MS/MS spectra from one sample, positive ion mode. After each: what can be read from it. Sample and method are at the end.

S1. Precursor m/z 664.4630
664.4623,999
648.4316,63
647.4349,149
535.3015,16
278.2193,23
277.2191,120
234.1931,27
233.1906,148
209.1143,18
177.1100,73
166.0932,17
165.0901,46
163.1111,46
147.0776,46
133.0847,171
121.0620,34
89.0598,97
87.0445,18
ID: Composition C34H66NO11+; not identified further. Likely class: Benzene and substituted derivatives. Observed at 684 s.
Assigned peaks: 87.0445: C4H7O2+; 89.0598: C4H9O2+; 133.0847: C6H13O3+; 163.1111: C11H15O+; 165.0901: C10H13O2+; 177.1100: C8H17O4+; 647.4349: C34H63O11+ (NH3 lost); 648.4316: C33H62NO11+ (CH4 lost); 664.4623: precursor

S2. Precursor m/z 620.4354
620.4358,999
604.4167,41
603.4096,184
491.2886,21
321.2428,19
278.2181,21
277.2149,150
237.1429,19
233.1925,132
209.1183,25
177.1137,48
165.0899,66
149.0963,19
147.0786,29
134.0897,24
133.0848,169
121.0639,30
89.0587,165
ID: Composition C32H62NO10+; not identified further. Observed at 695 s.
Assigned peaks: 89.0587: C4H9O2+; 121.0639: C8H9O+; 133.0848: C6H13O3+; 147.0786: C10H11O+; 149.0963: C10H13O+; 165.0899: C10H13O2+; 209.1183: C12H17O3+; 277.2149: C18H29O2+; 321.2428: C20H33O3+; 603.4096: C32H59O10+ (NH3 lost); 620.4358: precursor

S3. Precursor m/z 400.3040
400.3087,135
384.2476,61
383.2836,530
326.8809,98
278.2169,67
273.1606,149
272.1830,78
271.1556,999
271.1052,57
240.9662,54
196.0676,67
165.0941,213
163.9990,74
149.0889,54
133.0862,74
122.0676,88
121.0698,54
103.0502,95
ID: Composition C22H42NO5+; not identified further. Observed at 698 s.
Assigned peaks: 271.1556: C14H23O5+; 272.1830: C14H26NO4+; 400.3087: precursor

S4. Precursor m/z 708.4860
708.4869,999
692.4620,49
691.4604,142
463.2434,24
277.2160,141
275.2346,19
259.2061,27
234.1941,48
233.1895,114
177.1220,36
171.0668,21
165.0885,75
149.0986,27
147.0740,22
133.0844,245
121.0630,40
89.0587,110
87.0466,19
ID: Composition C36H70NO12+; not identified further. Observed at 713 s.
Assigned peaks: 89.0587: C4H9O2+; 121.0630: C8H9O+; 133.0844: C6H13O3+; 259.2061: C18H27O+; 275.2346: C19H31O+; 277.2160: C18H29O2+; 691.4604: C36H67O12+ (NH3 lost); 708.4869: precursor

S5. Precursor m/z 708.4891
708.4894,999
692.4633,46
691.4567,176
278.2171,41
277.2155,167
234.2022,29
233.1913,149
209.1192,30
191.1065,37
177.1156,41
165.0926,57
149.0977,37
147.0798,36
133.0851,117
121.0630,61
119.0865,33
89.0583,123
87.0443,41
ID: Composition C36H70NO12+; not identified further. Observed at 714 s.
Assigned peaks: 87.0443: C4H7O2+; 89.0583: C4H9O2+; 119.0865: C9H11+; 121.0630: C8H9O+; 133.0851: C6H13O3+; 147.0798: C10H11O+; 191.1065: C12H15O2+; 277.2155: C18H29O2+; 691.4567: C36H67O12+ (NH3 lost); 708.4894: precursor

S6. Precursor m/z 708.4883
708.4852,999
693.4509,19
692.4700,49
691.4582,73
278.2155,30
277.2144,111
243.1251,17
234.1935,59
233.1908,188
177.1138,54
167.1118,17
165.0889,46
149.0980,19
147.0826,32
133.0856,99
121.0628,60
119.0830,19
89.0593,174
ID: Composition C36H70NO12+; not identified further. Observed at 716 s.
Assigned peaks: 89.0593: C4H9O2+; 121.0628: C8H9O+; 133.0856: C6H13O3+; 165.0889: C10H13O2+; 277.2144: C18H29O2+; 691.4582: C36H67O12+ (NH3 lost); 708.4852: precursor

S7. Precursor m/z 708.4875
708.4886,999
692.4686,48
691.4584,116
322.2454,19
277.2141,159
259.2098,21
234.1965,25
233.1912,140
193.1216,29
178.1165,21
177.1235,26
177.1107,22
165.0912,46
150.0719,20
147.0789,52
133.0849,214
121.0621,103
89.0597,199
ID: Ion C36H70NO12+, likely [M+NH4]+ of C36H66O12; structure open. Observed at 717 s.
Ranked candidates for C36H66O12 [M+NH4]+: 57% Octoxynol-11, CC(C)(C)CC(C)(C)c1ccc(OCCOCCOCCOCCOCCOCCOCCOCCOCCOCCOCCO)cc1; 8% CCCCCCCCc1ccc(OCCOCCOCCOCCOCCOCCOCCOCCOCCOCCOCCO)cc1; 35% none of these
Assigned peaks: 89.0597: C4H9O2+; 133.0849: C6H13O3+; 147.0789: C10H11O+; 165.0912: C10H13O2+; 177.1107: C8H17O4+; 193.1216: C12H17O2+; 277.2141: C18H29O2+; 691.4584: C36H67O12+ (NH3 lost); 708.4886: precursor

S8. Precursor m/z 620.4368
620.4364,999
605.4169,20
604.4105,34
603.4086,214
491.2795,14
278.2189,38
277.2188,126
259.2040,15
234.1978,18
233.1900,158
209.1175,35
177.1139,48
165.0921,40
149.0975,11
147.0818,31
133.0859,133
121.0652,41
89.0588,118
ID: Composition C32H62NO10+; not identified further. Likely class: Benzene and substituted derivatives. Observed at 719 s.
Assigned peaks: 89.0588: C4H9O2+; 121.0652: C8H9O+; 133.0859: C6H13O3+; 209.1175: C12H17O3+; 259.2040: C18H27O+; 491.2795: C24H43O10+; 603.4086: C32H59O10+ (NH3 lost); 620.4364: precursor

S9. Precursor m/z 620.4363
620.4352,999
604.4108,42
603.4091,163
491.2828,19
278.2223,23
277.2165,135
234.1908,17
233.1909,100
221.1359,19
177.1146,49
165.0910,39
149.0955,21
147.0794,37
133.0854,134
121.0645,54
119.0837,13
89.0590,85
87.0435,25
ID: Composition C32H62NO10+; not identified further. Likely class: Benzene and substituted derivatives. Observed at 720 s.
Assigned peaks: 87.0435: C4H7O2+; 89.0590: C4H9O2+; 119.0837: C9H11+; 121.0645: C8H9O+; 133.0854: C6H13O3+; 147.0794: C10H11O+; 149.0955: C10H13O+; 165.0910: C10H13O2+; 221.1359: C10H21O5+; 277.2165: C18H29O2+; 491.2828: C24H43O10+; 603.4091: C32H59O10+ (NH3 lost); 620.4352: precursor

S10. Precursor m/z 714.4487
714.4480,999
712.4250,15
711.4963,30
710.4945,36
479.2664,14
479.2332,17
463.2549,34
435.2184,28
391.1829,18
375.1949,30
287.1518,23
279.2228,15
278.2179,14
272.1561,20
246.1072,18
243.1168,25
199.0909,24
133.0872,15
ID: No annotation. Observed at 720 s.

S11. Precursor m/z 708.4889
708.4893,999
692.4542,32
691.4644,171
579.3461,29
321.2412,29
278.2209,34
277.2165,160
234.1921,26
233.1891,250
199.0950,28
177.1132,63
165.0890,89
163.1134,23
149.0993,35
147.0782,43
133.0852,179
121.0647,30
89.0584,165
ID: Composition C36H70NO12+; not identified further. Observed at 747 s.
Assigned peaks: 89.0584: C4H9O2+; 121.0647: C8H9O+; 133.0852: C6H13O3+; 165.0890: C10H13O2+; 199.0950: C10H15O4+; 277.2165: C18H29O2+; 321.2412: C20H33O3+; 691.4644: C36H67O12+ (NH3 lost); 692.4542: C35H66NO12+ (CH4 lost); 708.4893: precursor

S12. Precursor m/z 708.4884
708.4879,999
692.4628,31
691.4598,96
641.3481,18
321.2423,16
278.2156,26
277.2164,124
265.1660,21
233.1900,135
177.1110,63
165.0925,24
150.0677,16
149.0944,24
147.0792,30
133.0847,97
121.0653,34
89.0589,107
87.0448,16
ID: Ion C36H70NO12+, likely [M+NH4]+ of C36H66O12; structure open. Observed at 748 s.
Ranked candidates for C36H66O12 [M+NH4]+: 51% Octoxynol-11, CC(C)(C)CC(C)(C)c1ccc(OCCOCCOCCOCCOCCOCCOCCOCCOCCOCCOCCO)cc1; 11% CCCCCCCCc1ccc(OCCOCCOCCOCCOCCOCCOCCOCCOCCOCCOCCO)cc1; 38% none of these
Assigned peaks: 87.0448: C4H7O2+; 89.0589: C4H9O2+; 121.0653: C8H9O+; 133.0847: C6H13O3+; 147.0792: C10H11O+; 149.0944: C10H13O+; 177.1110: C8H17O4+; 277.2164: C18H29O2+; 321.2423: C20H33O3+; 691.4598: C36H67O12+ (NH3 lost); 708.4879: precursor

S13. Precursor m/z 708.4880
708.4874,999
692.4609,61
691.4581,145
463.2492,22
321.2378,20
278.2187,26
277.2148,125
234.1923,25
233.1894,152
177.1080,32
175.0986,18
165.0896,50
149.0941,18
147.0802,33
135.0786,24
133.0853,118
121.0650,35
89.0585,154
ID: Composition C36H70NO12+; not identified further. Observed at 749 s.
Assigned peaks: 89.0585: C4H9O2+; 121.0650: C8H9O+; 133.0853: C6H13O3+; 135.0786: C9H11O+; 147.0802: C10H11O+; 149.0941: C10H13O+; 165.0896: C10H13O2+; 277.2148: C18H29O2+; 463.2492: C22H39O10+; 691.4581: C36H67O12+ (NH3 lost); 708.4874: precursor

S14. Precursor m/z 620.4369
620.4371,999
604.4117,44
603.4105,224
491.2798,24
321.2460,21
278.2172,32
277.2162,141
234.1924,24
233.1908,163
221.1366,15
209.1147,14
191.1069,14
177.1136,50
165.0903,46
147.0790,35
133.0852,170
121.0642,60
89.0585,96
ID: Composition C32H62NO10+; not identified further. Likely class: Benzene and substituted derivatives. Observed at 752 s.
Assigned peaks: 89.0585: C4H9O2+; 121.0642: C8H9O+; 133.0852: C6H13O3+; 147.0790: C10H11O+; 165.0903: C10H13O2+; 191.1069: C12H15O2+; 209.1147: C12H17O3+; 221.1366: C10H21O5+; 277.2162: C18H29O2+; 491.2798: C24H43O10+; 603.4105: C32H59O10+ (NH3 lost); 620.4371: precursor

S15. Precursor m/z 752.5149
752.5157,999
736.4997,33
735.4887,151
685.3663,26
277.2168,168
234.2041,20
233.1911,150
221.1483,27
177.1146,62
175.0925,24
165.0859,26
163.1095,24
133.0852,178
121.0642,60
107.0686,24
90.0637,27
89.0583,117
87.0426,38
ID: Composition C38H74NO13+; not identified further. Observed at 757 s.
Assigned peaks: 87.0426: C4H7O2+; 89.0583: C4H9O2+; 107.0686: C4H11O3+; 121.0642: C8H9O+; 133.0852: C6H13O3+; 234.2041: C12H28NO3+; 277.2168: C18H29O2+; 735.4887: C38H71O13+ (NH3 lost); 752.5157: precursor

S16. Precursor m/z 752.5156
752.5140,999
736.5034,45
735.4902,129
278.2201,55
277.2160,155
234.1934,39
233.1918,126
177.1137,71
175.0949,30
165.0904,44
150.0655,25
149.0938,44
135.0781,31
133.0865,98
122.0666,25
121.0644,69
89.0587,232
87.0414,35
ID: Composition C38H74NO13+; not identified further. Observed at 758 s.
Assigned peaks: 89.0587: C4H9O2+; 121.0644: C8H9O+; 133.0865: C6H13O3+; 165.0904: C10H13O2+; 175.0949: C8H15O4+; 277.2160: C18H29O2+; 735.4902: C38H71O13+ (NH3 lost); 752.5140: precursor

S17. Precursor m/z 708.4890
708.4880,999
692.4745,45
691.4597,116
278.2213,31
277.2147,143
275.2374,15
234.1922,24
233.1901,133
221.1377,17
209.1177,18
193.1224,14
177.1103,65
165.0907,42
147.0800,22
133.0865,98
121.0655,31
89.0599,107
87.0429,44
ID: Ion C36H70NO12+, likely [M+NH4]+ of C36H66O12; structure open. Observed at 781 s.
Ranked candidates for C36H66O12 [M+NH4]+: 51% Octoxynol-11, CC(C)(C)CC(C)(C)c1ccc(OCCOCCOCCOCCOCCOCCOCCOCCOCCOCCOCCO)cc1; 11% CCCCCCCCc1ccc(OCCOCCOCCOCCOCCOCCOCCOCCOCCOCCOCCO)cc1; 38% none of these
Assigned peaks: 87.0429: C4H7O2+; 89.0599: C4H9O2+; 121.0655: C8H9O+; 133.0865: C6H13O3+; 147.0800: C10H11O+; 165.0907: C10H13O2+; 177.1103: C8H17O4+; 193.1224: C12H17O2+; 209.1177: C12H17O3+; 221.1377: C10H21O5+; 275.2374: C19H31O+; 277.2147: C18H29O2+; 691.4597: C36H67O12+ (NH3 lost); 708.4880: precursor

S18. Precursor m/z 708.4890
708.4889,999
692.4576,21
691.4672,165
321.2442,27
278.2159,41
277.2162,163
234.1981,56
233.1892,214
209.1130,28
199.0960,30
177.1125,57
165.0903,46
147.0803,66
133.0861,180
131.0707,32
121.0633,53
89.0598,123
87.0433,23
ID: Ion C36H70NO12+, likely [M+NH4]+ of C36H66O12; structure open. Observed at 783 s.
Ranked candidates for C36H66O12 [M+NH4]+: 51% Octoxynol-11, CC(C)(C)CC(C)(C)c1ccc(OCCOCCOCCOCCOCCOCCOCCOCCOCCOCCOCCO)cc1; 11% CCCCCCCCc1ccc(OCCOCCOCCOCCOCCOCCOCCOCCOCCOCCOCCO)cc1; 38% none of these
Assigned peaks: 87.0433: C4H7O2+; 89.0598: C4H9O2+; 121.0633: C8H9O+; 131.0707: C6H11O3+; 133.0861: C6H13O3+; 147.0803: C10H11O+; 165.0903: C10H13O2+; 177.1125: C8H17O4+; 199.0960: C10H15O4+; 277.2162: C18H29O2+; 692.4576: C35H66NO12+ (CH4 lost); 708.4889: precursor

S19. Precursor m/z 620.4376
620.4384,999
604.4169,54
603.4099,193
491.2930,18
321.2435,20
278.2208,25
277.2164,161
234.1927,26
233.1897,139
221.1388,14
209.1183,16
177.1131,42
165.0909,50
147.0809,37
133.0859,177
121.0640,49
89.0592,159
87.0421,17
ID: Ion C32H62NO10+, likely [M+NH4]+ of C32H58O10; structure open. Observed at 785 s.
Ranked candidates for C32H58O10 [M+NH4]+: 48% Igepal CA, CC(C)(C)CC(C)(C)c1ccc(OCCOCCOCCOCCOCCOCCOCCOCCOCCO)cc1; 17% CCCCCCCCc1ccc(OCCOCCOCCOCCOCCOCCOCCOCCOCCO)cc1; 3% CCCCCCCCc1ccccc1OCCOCCOCCOCCOCCOCCOCCOCCOCCO; 32% none of these
Assigned peaks: 89.0592: C4H9O2+; 121.0640: C8H9O+; 133.0859: C6H13O3+; 147.0809: C10H11O+; 165.0909: C10H13O2+; 177.1131: C8H17O4+; 209.1183: C12H17O3+; 221.1388: C10H21O5+; 277.2164: C18H29O2+; 603.4099: C32H59O10+ (NH3 lost); 620.4384: precursor

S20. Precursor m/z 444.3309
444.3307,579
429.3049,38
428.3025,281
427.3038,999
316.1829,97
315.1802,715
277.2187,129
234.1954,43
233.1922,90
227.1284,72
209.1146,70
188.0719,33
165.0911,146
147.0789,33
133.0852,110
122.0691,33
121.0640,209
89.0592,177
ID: Composition C24H46NO6+; not identified further. Likely class: Benzene and substituted derivatives. Observed at 791 s.
Assigned peaks: 121.0640: C8H9O+; 165.0911: C10H13O2+; 209.1146: C12H17O3+; 227.1284: C12H19O4+; 315.1802: C16H27O6+; 427.3038: C24H43O6+ (NH3 lost); 428.3025: C23H42NO6+ (CH4 lost); 444.3307: precursor

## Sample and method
Sample origin: Citrus sinensis
Acquired on: maXis 4G
Extract: ethanol (100%)
Material: leaf
Data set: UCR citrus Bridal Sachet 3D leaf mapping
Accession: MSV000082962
